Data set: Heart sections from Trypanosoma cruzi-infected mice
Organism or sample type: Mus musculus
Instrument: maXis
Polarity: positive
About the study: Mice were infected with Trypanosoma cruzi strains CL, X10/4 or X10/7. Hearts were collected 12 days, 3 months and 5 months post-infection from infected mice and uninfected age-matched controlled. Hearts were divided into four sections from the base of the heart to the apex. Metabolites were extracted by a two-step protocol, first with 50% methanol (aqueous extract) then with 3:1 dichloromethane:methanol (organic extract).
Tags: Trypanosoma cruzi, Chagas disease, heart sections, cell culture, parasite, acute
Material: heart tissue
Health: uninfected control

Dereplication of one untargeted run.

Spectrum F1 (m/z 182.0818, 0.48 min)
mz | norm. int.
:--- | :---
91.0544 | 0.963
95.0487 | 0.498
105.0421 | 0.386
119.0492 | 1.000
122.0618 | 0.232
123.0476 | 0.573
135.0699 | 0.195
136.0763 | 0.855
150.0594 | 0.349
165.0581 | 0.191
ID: Ion formula C9H12NO3+; adduct and structure open.
Annotated peaks: 91.0544: C7H7+ (loss of C2H5NO3) | 95.0487: C6H7O+ (loss of C3H5NO2) | 119.0492: C8H7O+ (loss of CH5NO2) | 122.0618: C7H8NO+ (loss of C2H4O2) | 136.0763: C8H10NO+ (loss of CH2O2)

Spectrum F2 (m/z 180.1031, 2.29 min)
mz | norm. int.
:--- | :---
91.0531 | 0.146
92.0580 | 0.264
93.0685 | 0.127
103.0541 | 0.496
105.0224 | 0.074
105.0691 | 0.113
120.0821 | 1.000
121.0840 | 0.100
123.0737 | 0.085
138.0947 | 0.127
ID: Likely formula C10H13NO2 ([M+H]+, ion C10H14NO2+).
Annotated peaks: 91.0531: C7H7+ (loss of C3H7NO2) | 93.0685: C7H9+ (loss of C3H5NO2) | 103.0541: C8H7+ (loss of C2H7NO2) | 105.0691: C8H9+ (loss of C2H5NO2) | 120.0821: C8H10N+ (loss of C2H4O2)
Candidates for C10H13NO2 [M+H]+, with the chance of each: Methyl l-phenylalaninate, COC(=O)C(N)Cc1ccccc1, p=0.07 | 1-acetyl-5,6,7,7a-tetrahydro-4H-indol-2-one, CC(=O)N1C(=O)C=C2CCCCC21, p=0.07 | other, p=0.86

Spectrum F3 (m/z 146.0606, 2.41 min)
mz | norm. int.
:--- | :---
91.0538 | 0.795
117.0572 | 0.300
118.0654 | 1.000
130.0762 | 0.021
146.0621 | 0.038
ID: Ion formula C9H8NO+; adduct and structure open.
Annotated peaks: 91.0538: C7H7+ (loss of C2HNO) | 118.0654: C8H8N+ (loss of CO) | 146.0621: C9H8NO+ precursor
